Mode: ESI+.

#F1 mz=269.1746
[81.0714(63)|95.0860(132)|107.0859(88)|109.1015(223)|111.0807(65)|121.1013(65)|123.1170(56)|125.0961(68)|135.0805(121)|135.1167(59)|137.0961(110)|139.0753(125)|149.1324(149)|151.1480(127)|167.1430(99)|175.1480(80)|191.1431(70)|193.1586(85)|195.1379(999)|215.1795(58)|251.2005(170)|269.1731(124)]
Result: Ion C15H25O4+, likely [M+H]+ of C15H24O4; structure open. (p = 0.91). Elutes at 587 s.
Peak assignments: 269.1731: C15H25O4+ (precursor); 195.1379: C12H19O2+ (C3H6O2 lost); 193.1586: C13H21O+ (C2H4O3 lost); 191.1431: C13H19O+ (C2H6O3 lost); 175.1480: C13H19+ (C2H6O4 lost); 167.1430: C11H19O+ (C4H6O3 lost); 151.1480: C11H19+ (C4H6O4 lost); 149.1324: C11H17+ (C4H8O4 lost); 139.0753: C8H11O2+ (C7H14O2 lost); 137.0961: C9H13O+ (C6H12O3 lost); 135.1167: C10H15+ (C5H10O4 lost); 135.0805: C9H11O+ (C6H14O3 lost); 125.0961: C8H13O+ (C7H12O3 lost); 123.1170: C9H15+ (C6H10O4 lost); 121.1013: C9H13+ (C6H12O4 lost); 111.0807: C7H11O+ (C8H14O3 lost); 109.1015: C8H13+ (C7H12O4 lost); 107.0859: C8H11+ (C7H14O4 lost); 95.0860: C7H11+ (C8H14O4 lost)

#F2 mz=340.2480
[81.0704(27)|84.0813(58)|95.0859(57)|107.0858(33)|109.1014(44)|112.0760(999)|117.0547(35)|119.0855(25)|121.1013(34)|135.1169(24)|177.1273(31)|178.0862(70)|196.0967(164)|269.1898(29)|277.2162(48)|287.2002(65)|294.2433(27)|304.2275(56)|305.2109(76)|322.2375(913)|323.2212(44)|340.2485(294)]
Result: Ion formula C19H34NO4+; adduct and structure open. (p = 0.98). Elutes at 588 s.
Peak assignments: 340.2485: C19H34NO4+ (precursor); 323.2212: C19H31O4+ (NH3 lost); 322.2375: C19H32NO3+ (H2O lost); 305.2109: C19H29O3+ (H2O + NH3 lost); 304.2275: C19H30NO2+ (2 H2O lost); 287.2002: C19H27O2+ (2 H2O + NH3 lost); 277.2162: C18H29O2+ (CH5NO2 lost); 196.0967: C10H14NO3+ (C9H20O lost); 178.0862: C10H12NO2+ (C9H22O2 lost); 112.0760: C6H10NO+; 109.1014: C8H13+; 95.0859: C7H11+; 84.0813: C5H10N+

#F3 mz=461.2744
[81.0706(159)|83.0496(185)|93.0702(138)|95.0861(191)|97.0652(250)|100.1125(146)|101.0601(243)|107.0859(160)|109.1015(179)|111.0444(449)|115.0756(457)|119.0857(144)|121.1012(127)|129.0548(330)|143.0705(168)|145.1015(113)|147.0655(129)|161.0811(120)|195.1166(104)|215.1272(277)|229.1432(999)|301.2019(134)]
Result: Ion C23H41O9+, likely [M+H]+ of C23H40O9; structure open. (p = 0.93). Elutes at 589 s.
Peak assignments: 301.2019: C16H29O5+ (C7H12O4 lost); 229.1432: C12H21O4+; 215.1272: C11H19O4+; 195.1166: C15H15+; 161.0811: C7H13O4+; 147.0655: C6H11O4+; 145.1015: C11H13+; 143.0705: C7H11O3+; 129.0548: C6H9O3+; 121.1012: C9H13+; 119.0857: C9H11+; 115.0756: C6H11O2+; 111.0444: C6H7O2+; 109.1015: C8H13+; 107.0859: C8H11+; 101.0601: C5H9O2+; 97.0652: C6H9O+; 95.0861: C7H11+; 93.0702: C7H9+; 83.0496: C5H7O+; 81.0706: C6H9+

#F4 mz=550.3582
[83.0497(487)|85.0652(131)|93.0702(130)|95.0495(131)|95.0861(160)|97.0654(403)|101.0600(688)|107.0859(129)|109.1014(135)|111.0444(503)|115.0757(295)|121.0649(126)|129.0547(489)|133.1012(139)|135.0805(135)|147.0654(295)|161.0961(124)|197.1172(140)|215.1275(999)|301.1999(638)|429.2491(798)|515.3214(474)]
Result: Ion C27H52NO10+, likely [M+NH4]+ of C27H48O10; structure open. (p = 0.90). Elutes at 590 s.
Peak assignments: 515.3214: C27H47O9+ (H2O + NH3 lost); 215.1275: C11H19O4+; 197.1172: C11H17O3+; 161.0961: C11H13O+; 147.0654: C6H11O4+; 135.0805: C9H11O+; 133.1012: C10H13+; 129.0547: C6H9O3+; 121.0649: C8H9O+; 115.0757: C6H11O2+; 111.0444: C6H7O2+; 109.1014: C8H13+; 107.0859: C8H11+; 101.0600: C5H9O2+; 97.0654: C6H9O+; 95.0861: C7H11+; 95.0495: C6H7O+; 93.0702: C7H9+; 85.0652: C5H9O+; 83.0497: C5H7O+

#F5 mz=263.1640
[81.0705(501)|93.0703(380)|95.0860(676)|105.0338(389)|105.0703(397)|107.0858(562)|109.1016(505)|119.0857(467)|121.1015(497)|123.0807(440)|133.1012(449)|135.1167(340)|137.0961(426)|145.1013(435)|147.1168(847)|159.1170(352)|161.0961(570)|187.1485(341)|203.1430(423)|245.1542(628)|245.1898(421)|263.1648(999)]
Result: Ion formula C16H23O3+; adduct and structure open. (p = 1.00). Elutes at 592 s.
Peak assignments: 263.1648: C16H23O3+ (precursor); 245.1542: C16H21O2+ (H2O lost); 203.1430: C14H19O+ (C2H4O2 lost); 187.1485: C14H19+ (C2H4O3 lost); 161.0961: C11H13O+ (C5H10O2 lost); 159.1170: C12H15+ (C4H8O3 lost); 147.1168: C11H15+ (C5H8O3 lost); 145.1013: C11H13+ (C5H10O3 lost); 137.0961: C9H13O+ (C7H10O2 lost); 135.1167: C10H15+ (C6H8O3 lost); 133.1012: C10H13+ (C6H10O3 lost); 123.0807: C8H11O+ (C8H12O2 lost); 121.1015: C9H13+ (C7H10O3 lost); 119.0857: C9H11+ (C7H12O3 lost); 109.1016: C8H13+ (C8H10O3 lost); 107.0858: C8H11+ (C8H12O3 lost); 105.0703: C8H9+ (C8H14O3 lost); 105.0338: C7H5O+ (C9H18O2 lost); 95.0860: C7H11+ (C9H12O3 lost); 93.0703: C7H9+ (C9H14O3 lost); 81.0705: C6H9+ (C10H14O3 lost)

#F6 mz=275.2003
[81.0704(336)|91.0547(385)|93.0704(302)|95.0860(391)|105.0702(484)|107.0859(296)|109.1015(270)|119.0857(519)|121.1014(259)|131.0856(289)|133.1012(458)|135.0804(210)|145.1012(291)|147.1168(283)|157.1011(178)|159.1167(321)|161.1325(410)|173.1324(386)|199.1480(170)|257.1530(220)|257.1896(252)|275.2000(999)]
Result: Ion formula C18H27O2+; adduct and structure open. Class: Fatty Acyls. (p = 1.00). Elutes at 592 s.
Peak assignments: 275.2000: C18H27O2+ (precursor); 257.1896: C18H25O+ (H2O lost); 199.1480: C15H19+ (C3H8O2 lost); 173.1324: C13H17+ (C5H10O2 lost); 161.1325: C12H17+ (C6H10O2 lost); 159.1167: C12H15+ (C6H12O2 lost); 157.1011: C12H13+ (C6H14O2 lost); 147.1168: C11H15+ (C7H12O2 lost); 145.1012: C11H13+ (C7H14O2 lost); 135.0804: C9H11O+ (C9H16O lost); 133.1012: C10H13+ (C8H14O2 lost); 131.0856: C10H11+ (C8H16O2 lost); 121.1014: C9H13+ (C9H14O2 lost); 119.0857: C9H11+ (C9H16O2 lost); 109.1015: C8H13+ (C10H14O2 lost); 107.0859: C8H11+ (C10H16O2 lost); 105.0702: C8H9+ (C10H18O2 lost); 95.0860: C7H11+ (C11H16O2 lost); 93.0704: C7H9+ (C11H18O2 lost); 91.0547: C7H7+ (C11H20O2 lost); 81.0704: C6H9+ (C12H18O2 lost)

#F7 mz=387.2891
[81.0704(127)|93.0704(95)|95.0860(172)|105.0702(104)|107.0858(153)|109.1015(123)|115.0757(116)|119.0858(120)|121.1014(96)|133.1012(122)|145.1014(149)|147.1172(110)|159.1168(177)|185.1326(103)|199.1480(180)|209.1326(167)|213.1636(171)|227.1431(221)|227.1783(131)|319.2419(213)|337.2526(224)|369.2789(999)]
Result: Ion formula C25H39O3+; adduct and structure open. Class: Steroids and steroid derivatives. (p = 1.00). Elutes at 593 s.
Peak assignments: 369.2789: C25H37O2+ (H2O lost); 337.2526: C24H33O+ (CH6O2 lost); 319.2419: C24H31+ (CH8O3 lost); 227.1431: C16H19O+ (C9H20O2 lost); 213.1636: C16H21+ (C9H18O3 lost); 209.1326: C16H17+ (C9H22O3 lost); 199.1480: C15H19+ (C10H20O3 lost); 185.1326: C14H17+; 159.1168: C12H15+; 147.1172: C11H15+; 145.1014: C11H13+; 133.1012: C10H13+; 121.1014: C9H13+; 119.0858: C9H11+; 115.0757: C6H11O2+; 109.1015: C8H13+; 107.0858: C8H11+; 105.0702: C8H9+; 95.0860: C7H11+; 93.0704: C7H9+; 81.0704: C6H9+

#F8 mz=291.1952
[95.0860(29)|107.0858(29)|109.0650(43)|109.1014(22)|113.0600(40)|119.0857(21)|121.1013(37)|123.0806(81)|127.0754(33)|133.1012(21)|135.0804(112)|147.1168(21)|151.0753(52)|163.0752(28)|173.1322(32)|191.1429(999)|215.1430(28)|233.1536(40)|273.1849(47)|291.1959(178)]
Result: Ion formula C18H27O3+; adduct and structure open. (p = 1.00). Elutes at 593 s.
Peak assignments: 291.1959: C18H27O3+ (precursor); 273.1849: C18H25O2+ (H2O lost); 233.1536: C15H21O2+ (C3H6O lost); 191.1429: C13H19O+ (C5H8O2 lost); 151.0753: C9H11O2+ (C9H16O lost); 135.0804: C9H11O+ (C9H16O2 lost); 123.0806: C8H11O+ (C10H16O2 lost); 109.0650: C7H9O+ (C11H18O2 lost)

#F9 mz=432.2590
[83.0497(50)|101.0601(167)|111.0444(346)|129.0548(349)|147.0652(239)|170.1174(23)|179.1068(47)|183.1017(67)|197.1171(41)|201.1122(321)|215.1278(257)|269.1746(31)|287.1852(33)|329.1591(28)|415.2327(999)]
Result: Ion C21H38NO8+, likely [M+NH4]+ of C21H34O8; structure open. (p = 0.98). Elutes at 595 s.
Peak assignments: 415.2327: C21H35O8+ (NH3 lost); 215.1278: C11H19O4+; 201.1122: C10H17O4+; 197.1171: C11H17O3+; 183.1017: C10H15O3+; 179.1068: C11H15O2+; 147.0652: C6H11O4+; 129.0548: C6H9O3+; 111.0444: C6H7O2+; 101.0601: C5H9O2+; 83.0497: C5H7O+

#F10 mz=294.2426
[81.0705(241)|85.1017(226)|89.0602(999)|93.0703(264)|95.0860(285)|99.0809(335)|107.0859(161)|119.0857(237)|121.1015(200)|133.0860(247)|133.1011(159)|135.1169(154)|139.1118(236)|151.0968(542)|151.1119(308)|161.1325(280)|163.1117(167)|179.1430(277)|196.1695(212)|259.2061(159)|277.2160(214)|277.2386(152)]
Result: Ion formula C18H32NO2+; adduct and structure open. (p = 0.91). Elutes at 599 s.
Peak assignments: 277.2160: C18H29O2+ (NH3 lost); 259.2061: C18H27O+ (H2O + NH3 lost); 196.1695: C12H22NO+ (C6H10O lost); 179.1430: C12H19O+ (C6H13NO lost); 163.1117: C11H15O+ (C7H17NO lost); 161.1325: C12H17+ (C6H15NO2 lost); 151.1119: C10H15O+ (C8H17NO lost); 139.1118: C9H15O+ (C9H17NO lost); 135.1169: C10H15+ (C8H17NO2 lost); 133.1011: C10H13+ (C8H19NO2 lost); 121.1015: C9H13+ (C9H19NO2 lost); 119.0857: C9H11+ (C9H21NO2 lost); 107.0859: C8H11+ (C10H21NO2 lost); 99.0809: C6H11O+ (C12H21NO lost); 95.0860: C7H11+ (C11H21NO2 lost); 93.0703: C7H9+; 85.1017: C6H13+; 81.0705: C6H9+

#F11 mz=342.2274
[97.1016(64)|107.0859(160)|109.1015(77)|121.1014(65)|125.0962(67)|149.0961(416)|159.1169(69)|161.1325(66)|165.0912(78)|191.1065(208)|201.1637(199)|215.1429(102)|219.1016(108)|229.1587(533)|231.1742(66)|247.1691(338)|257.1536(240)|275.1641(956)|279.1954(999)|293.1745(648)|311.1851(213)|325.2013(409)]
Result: Ion C18H32NO5+, likely [M+NH4]+ of C18H28O5; structure open. (p = 0.99). Elutes at 599 s.
Peak assignments: 325.2013: C18H29O5+ (NH3 lost); 311.1851: C17H27O5+ (CH5N lost); 293.1745: C17H25O4+ (CH7NO lost); 279.1954: C17H27O3+ (CH5NO2 lost); 275.1641: C17H23O3+ (CH9NO2 lost); 257.1536: C17H21O2+ (CH11NO3 lost); 247.1691: C16H23O2+ (C2H9NO3 lost); 231.1742: C16H23O+ (C2H9NO4 lost); 229.1587: C16H21O+ (C2H11NO4 lost); 215.1429: C15H19O+ (C3H13NO4 lost); 201.1637: C15H21+ (C3H11NO5 lost); 165.0912: C10H13O2+ (C8H19NO3 lost); 161.1325: C12H17+ (C6H15NO5 lost); 159.1169: C12H15+ (C6H17NO5 lost); 149.0961: C10H13O+ (C8H19NO4 lost); 125.0962: C8H13O+; 121.1014: C9H13+; 109.1015: C8H13+; 107.0859: C8H11+; 97.1016: C7H13+

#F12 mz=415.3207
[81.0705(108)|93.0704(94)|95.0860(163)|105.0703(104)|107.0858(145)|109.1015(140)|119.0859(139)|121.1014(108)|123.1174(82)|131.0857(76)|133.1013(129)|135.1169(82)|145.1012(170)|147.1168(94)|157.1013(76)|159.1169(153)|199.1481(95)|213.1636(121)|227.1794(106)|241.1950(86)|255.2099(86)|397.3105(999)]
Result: Ion formula C27H43O3+; adduct and structure open. Class: Steroids and steroid derivatives. (p = 1.00). Elutes at 599 s.
Peak assignments: 397.3105: C27H41O2+ (H2O lost); 241.1950: C18H25+ (C9H18O3 lost); 227.1794: C17H23+ (C10H20O3 lost); 213.1636: C16H21+; 199.1481: C15H19+; 159.1169: C12H15+; 157.1013: C12H13+; 147.1168: C11H15+; 145.1012: C11H13+; 135.1169: C10H15+; 133.1013: C10H13+; 131.0857: C10H11+; 123.1174: C9H15+; 121.1014: C9H13+; 119.0859: C9H11+; 109.1015: C8H13+; 107.0858: C8H11+; 105.0703: C8H9+; 95.0860: C7H11+; 93.0704: C7H9+; 81.0705: C6H9+

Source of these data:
Source given for the study: environmental samples
MS platform: Q Exactive
Preparation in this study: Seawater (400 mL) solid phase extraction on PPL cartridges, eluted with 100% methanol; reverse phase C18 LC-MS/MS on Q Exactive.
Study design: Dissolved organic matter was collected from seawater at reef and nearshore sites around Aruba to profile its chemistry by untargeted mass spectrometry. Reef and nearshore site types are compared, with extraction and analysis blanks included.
Material: seawater dissolved organic matter
Depth (m): 11
Setting: nearshore
Extract: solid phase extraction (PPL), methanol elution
Method: C18 reverse phase, Q Exactive
Data set: DOM samples from Aruba 2019
